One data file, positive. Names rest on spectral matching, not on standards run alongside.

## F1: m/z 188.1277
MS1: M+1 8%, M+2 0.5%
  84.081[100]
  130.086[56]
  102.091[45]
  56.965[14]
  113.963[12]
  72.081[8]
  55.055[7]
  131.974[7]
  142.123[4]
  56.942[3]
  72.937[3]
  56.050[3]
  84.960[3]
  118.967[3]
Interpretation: Ion C9H18NO3+, likely [M+H]+ of C9H17NO3; structure open. Class: Carboxylic acids and derivatives. Elutes at 185 s. Energy setting: 40.
Ranked candidates for C9H17NO3 [M+H]+: CCC(NC(C)CC(C)=O)C(=O)O (in silico) (20%); CC(=O)CC(C)NC(C)(C)C(=O)O (12%); 3-methyl-2-(3-oxobutylamino)butanoic acid, CC(=O)CCNC(C(=O)O)C(C)C (3%); not listed (65%)
Peak formulas, by exact mass: m/z 55.055 C4H7+; m/z 72.081 C4H10N+; m/z 84.081 C5H10N+; m/z 102.091 C5H12NO+ (C4H6O2 lost); m/z 130.086 C6H12NO2+ (C3H6O lost)

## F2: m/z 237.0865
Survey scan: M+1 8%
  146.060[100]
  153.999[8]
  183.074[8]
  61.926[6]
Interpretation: Composition C11H13N2O4+; not identified further. Elutes at 186 s. Energy setting: 40.
Ranked candidates for C11H12N2O4 [M+H]+: Formylkynurenine, NC(CC(=O)c1ccccc1NC=O)C(=O)O (27%); not listed (73%)
Peak formulas, by exact mass: m/z 146.060 C9H8NO+ (C2H5NO3 lost)

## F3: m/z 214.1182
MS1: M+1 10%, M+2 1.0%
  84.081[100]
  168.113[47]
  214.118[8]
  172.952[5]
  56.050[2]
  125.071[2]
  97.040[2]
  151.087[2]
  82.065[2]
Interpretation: Ion C9H16N3O3+, likely [M+H]+ of C9H15N3O3; structure open. Class: Carboxylic acids and derivatives. Elutes at 195 s. Energy setting: 40.
Ranked candidates for C9H15N3O3 [M+H]+: NC(CCCCn1cc[nH]c1=O)C(=O)O (in silico) (11%); not listed (89%)
Peak formulas, by exact mass: m/z 84.081 C5H10N+; m/z 168.113 C8H14N3O+ (CH2O2 lost); m/z 214.118 C9H16N3O3+ (precursor)

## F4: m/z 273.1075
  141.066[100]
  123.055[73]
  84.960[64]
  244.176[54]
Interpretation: Composition C11H17N2O6+; not identified further. Elutes at 195 s. Energy setting: 40.
Ranked candidates for C11H16N2O6 [M+H]+: CCc1cn(C2OC(CO)C(O)C2O)c(=O)[nH]c1=O (35%); Cc1c(C)n(C2OC(CO)C(O)C2O)c(=O)[nH]c1=O (5%); CCc1cn(C2OC(CO)C(O)C2O)c(=O)c[n+]1[O-] (4%); not listed (56%)
Peak formulas, by exact mass: m/z 123.055 C6H7N2O+; m/z 141.066 C6H9N2O2+

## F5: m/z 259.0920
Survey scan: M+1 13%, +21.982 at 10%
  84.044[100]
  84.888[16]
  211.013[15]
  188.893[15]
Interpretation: Composition C10H15N2O6+; not identified further. Class: Carboxylic acids and derivatives. Elutes at 196 s. Energy setting: 40.
Ranked candidates: PyroGlu-Glu, O=C(O)CCC(NC(=O)C1CCC(=O)N1)C(=O)O as [M+H]+ (24%); .gamma.-Glutamyl-L-glutamic Acid, NC(CCC(=O)NC(CCC(=O)O)C(=O)O)C(=O)O as [M+H-H2O]+ (5%); not listed (71%)
Peak formulas, by exact mass: m/z 84.044 C4H6NO+

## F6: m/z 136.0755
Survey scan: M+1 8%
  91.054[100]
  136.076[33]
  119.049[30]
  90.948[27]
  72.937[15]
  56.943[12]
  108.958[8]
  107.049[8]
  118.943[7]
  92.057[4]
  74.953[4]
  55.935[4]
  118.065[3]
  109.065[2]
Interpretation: Composition C8H10NO+; not identified further. May be an in-source fragment. Elutes at 203 s. Energy setting: 40.
Peak formulas, by exact mass: m/z 91.054 C7H7+ (CH3NO lost); m/z 107.049 C7H7O+ (CH3N lost); m/z 119.049 C8H7O+ (NH3 lost); m/z 136.076 C8H10NO+ (precursor)

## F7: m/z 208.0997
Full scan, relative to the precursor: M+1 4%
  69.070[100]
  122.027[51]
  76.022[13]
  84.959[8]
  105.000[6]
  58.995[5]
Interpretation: Composition C8H18NO3S+; not identified further. Class: Carboxylic acids and derivatives. Elutes at 205 s. Energy setting: 40.
Peak formulas, by exact mass: m/z 58.995 C2H3S+; m/z 69.070 C5H9+; m/z 76.022 C2H6NS+; m/z 105.000 C3H5O2S+; m/z 122.027 C3H8NO2S+ (C5H10O lost)

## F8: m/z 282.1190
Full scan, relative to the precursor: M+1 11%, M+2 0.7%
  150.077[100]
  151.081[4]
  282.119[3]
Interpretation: Composition C11H16N5O4+; not identified further. Class: Purine nucleosides. Elutes at 221 s. Energy setting: 40.
Peak formulas, by exact mass: m/z 150.077 C6H8N5+; m/z 282.119 C11H16N5O4+ (precursor)

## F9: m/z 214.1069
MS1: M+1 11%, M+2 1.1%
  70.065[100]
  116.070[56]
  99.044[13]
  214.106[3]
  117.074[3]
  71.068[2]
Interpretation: Composition C10H16NO4+; not identified further. Class: Carboxylic acids and derivatives. Elutes at 227 s. Energy setting: 40.
Peak formulas, by exact mass: m/z 70.065 C4H8N+; m/z 99.044 C5H7O2+; m/z 116.070 C5H10NO2+ (C5H6O2 lost); m/z 214.106 C10H16NO4+ (precursor)

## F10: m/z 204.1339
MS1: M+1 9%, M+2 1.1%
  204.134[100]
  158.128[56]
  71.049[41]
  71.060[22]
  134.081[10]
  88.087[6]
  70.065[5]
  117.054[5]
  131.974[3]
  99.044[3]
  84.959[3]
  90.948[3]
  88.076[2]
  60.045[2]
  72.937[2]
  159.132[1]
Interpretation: Ion C8H18N3O3+, likely [M+H]+ of C8H17N3O3; structure open. Class: Carboxylic acids and derivatives. Elutes at 229 s. Energy setting: 40.
Peak formulas, by exact mass: m/z 70.065 C4H8N+; m/z 71.049 C4H7O+; m/z 71.060 C3H7N2+; m/z 88.087 C3H10N3+; m/z 99.044 C5H7O2+; m/z 117.054 C5H9O3+ (C3H9N3 lost); m/z 134.081 C5H12NO3+ (C3H6N2 lost); m/z 158.128 C7H16N3O+ (CH2O2 lost); m/z 204.134 C8H18N3O3+ (precursor)

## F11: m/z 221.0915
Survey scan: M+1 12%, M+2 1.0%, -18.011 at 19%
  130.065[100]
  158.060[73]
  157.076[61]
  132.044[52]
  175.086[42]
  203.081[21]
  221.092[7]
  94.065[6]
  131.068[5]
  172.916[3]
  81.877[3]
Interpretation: Ion C11H13N2O3+, likely [M+H]+ of C11H12N2O3; structure open. Class: Indoles and derivatives. Elutes at 230 s. Energy setting: 40.
Ranked candidates for C11H12N2O3 [M+H]+: Oxindolylalanine, NC(CC1C(=O)Nc2ccccc21)C(=O)O (39%); 2-amino-3-(3-hydroxyindol-3-yl)propanoic acid, NC(CC1(O)C=Nc2ccccc21)C(=O)O (5%); 2-(3-amino-2-oxo-3,4-dihydro-1H-quinolin-4-yl)acetic acid, NC1C(=O)Nc2ccccc2C1CC(=O)O (4%); NC1CC2(O)C(O)c3ccccc3N2C1=O (in silico) (3%); not listed (49%)
Peak formulas, by exact mass: m/z 94.065 C6H8N+; m/z 130.065 C9H8N+ (C2H5NO3 lost); m/z 132.044 C8H6NO+ (C3H7NO2 lost); m/z 157.076 C10H9N2+ (CH2O2 + H2O lost); m/z 158.060 C10H8NO+ (CH5NO2 lost); m/z 175.086 C10H11N2O+ (CH2O2 lost); m/z 203.081 C11H11N2O2+ (H2O lost); m/z 221.092 C11H13N2O3+ (precursor)

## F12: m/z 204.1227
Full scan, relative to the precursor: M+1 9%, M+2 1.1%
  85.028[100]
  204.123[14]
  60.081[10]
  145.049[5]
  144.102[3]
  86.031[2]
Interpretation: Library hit: Acetylcarnitine; C9H18NO4; [M]+; CC(=O)OC(CC(=O)O)C[N+](C)(C)C. A positional isomer or stereoisomer could give the same spectrum. (Fatty Acyls). Elutes at 290 s. Energy setting: 40.
Peak formulas, by exact mass: m/z 60.081 C3H10N+ protonated trimethylamine; m/z 85.028 C4H5O2+ acylcarnitine marker; m/z 144.102 C7H14NO2+ (C2H4O2 lost); m/z 145.049 C6H9O4+ (C3H9N lost); m/z 204.123 C9H18NO4+ (precursor)

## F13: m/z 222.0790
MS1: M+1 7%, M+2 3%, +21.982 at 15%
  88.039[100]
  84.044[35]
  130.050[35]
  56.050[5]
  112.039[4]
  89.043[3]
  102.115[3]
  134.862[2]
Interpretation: Ion C8H16NO4S+, likely [M+H]+ of C8H15NO4S; structure open. Class: Carboxylic acids and derivatives. Elutes at 335 s. Energy setting: 40.
Ranked candidates for C8H15NO4S [M+H]+: N-Acetyl-S- (3-hydroxypropyl)-cysteine, CC(=O)NC(CSCCCO)C(=O)O (30%); N-Acetyl-S-(2-hydroxypropyl)-cysteine, CC(=O)NC(CSCC(C)O)C(=O)O (30%); not listed (40%)
Peak formulas, by exact mass: m/z 56.050 C3H6N+; m/z 84.044 C4H6NO+; m/z 88.039 C3H6NO2+; m/z 130.050 C5H8NO3+ (C3H8OS lost)

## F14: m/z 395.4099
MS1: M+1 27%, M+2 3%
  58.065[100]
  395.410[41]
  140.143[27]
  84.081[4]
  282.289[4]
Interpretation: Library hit: HALS: 61260-55-7; C24H50N4; [M+H]+; CC1(C)CC(NCCCCCCNC2CC(C)(C)NC(C)(C)C2)CC(C)(C)N1. A positional isomer or stereoisomer could give the same spectrum. Class: Organoheterocyclic compounds. Elutes at 360 s. Energy setting: 40.
Peak formulas, by exact mass: m/z 58.065 C3H8N+; m/z 84.081 C5H10N+ tetrahydropyridinium (piperidine type); m/z 140.143 C9H18N+; m/z 282.289 C17H36N3+; m/z 395.410 C24H51N4+ (precursor)

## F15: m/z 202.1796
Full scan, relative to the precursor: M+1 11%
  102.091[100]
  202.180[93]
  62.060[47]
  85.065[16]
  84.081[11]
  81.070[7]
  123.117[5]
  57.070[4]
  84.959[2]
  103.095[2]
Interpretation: C11H23NO2, seen as [M+H]+. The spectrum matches 4-Hydroxy-1-(2-hydroxyethyl)-2,2,6,6-tetramethylpiperidine, CC1(C)CC(O)CC(C)(C)N1CCO (MSI level 2). Elutes at 363 s. Energy setting: 40.
Peak formulas, by exact mass: m/z 57.070 C4H9+; m/z 62.060 C2H8NO+; m/z 81.070 C6H9+; m/z 84.081 C5H10N+ tetrahydropyridinium (piperidine type); m/z 85.065 C5H9O+; m/z 102.091 C5H12NO+; m/z 123.117 C9H15+ (C2H9NO2 lost); m/z 202.180 C11H24NO2+ (precursor)

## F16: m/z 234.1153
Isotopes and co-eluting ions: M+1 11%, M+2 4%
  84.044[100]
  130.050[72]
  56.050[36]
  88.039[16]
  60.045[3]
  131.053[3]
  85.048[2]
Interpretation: Tentative composition C10H20NO3S+. Class: Carboxylic acids and derivatives. Elutes at 370 s. Energy setting: 40.
Ranked candidates: CCCC[S+](C)CC(NC(C)=O)C(=O)O as [M]+ (in silico) (13%); 2-acetamido-3-pentylsulfanylpropanoic acid, CCCCCSCC(NC(C)=O)C(=O)O as [M+H]+ (3%); not listed (84%)
Peak formulas, by exact mass: m/z 56.050 C3H6N+; m/z 84.044 C4H6NO+; m/z 88.039 C3H6NO2+; m/z 130.050 C5H8NO3+

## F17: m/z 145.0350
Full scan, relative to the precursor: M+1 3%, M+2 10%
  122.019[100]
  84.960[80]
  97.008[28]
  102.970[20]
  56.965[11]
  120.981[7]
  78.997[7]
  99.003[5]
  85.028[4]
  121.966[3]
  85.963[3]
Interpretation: No confident match or formula. Elutes at 374 s. Energy setting: 40.

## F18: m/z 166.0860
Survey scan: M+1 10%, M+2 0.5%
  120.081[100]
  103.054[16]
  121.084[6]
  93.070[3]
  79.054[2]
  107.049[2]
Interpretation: Level 2: Phenylalanine | C9H11NO2 | [M+H]+ | NC(Cc1ccccc1)C(=O)O. (Organic acids and derivatives / Carboxylic acids and derivatives). Elutes at 376 s. Energy setting: 40.
Peak formulas, by exact mass: m/z 79.054 C6H7+ (C3H5NO2 lost); m/z 93.070 C7H9+ (C2H3NO2 lost); m/z 103.054 C8H7+ (CH5NO2 lost); m/z 107.049 C7H7O+ (C2H5NO lost); m/z 120.081 C8H10N+ (CH2O2 lost)

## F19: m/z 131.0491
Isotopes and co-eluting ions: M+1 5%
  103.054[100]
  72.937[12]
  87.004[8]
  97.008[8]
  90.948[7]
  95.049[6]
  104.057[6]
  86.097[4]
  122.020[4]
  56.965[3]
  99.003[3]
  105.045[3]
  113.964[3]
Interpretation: Composition C9H7O+; not identified further. Elutes at 376 s. Energy setting: 40.
Ranked candidates: Cinnamic acid, O=C(O)C=Cc1ccccc1 as [M+H-H2O]+ (22%); Indenone, O=C1C=Cc2ccccc21 as [M+H]+ (4%); not listed (74%)
Peak formulas, by exact mass: m/z 103.054 C8H7+ (CO lost)

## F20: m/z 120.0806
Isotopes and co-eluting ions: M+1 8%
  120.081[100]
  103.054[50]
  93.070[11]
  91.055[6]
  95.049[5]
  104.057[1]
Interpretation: Composition C8H10N+; not identified further. May be an in-source fragment. Elutes at 376 s. Energy setting: 40.
Peak formulas, by exact mass: m/z 91.055 C7H7+ (CH3N lost); m/z 93.070 C7H9+ (HCN lost); m/z 103.054 C8H7+ (NH3 lost); m/z 120.081 C8H10N+ (precursor)

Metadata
Species: Canis lupus familiaris
MS platform: Thermo Q Exactive Orbitrap
Material: serum
Sample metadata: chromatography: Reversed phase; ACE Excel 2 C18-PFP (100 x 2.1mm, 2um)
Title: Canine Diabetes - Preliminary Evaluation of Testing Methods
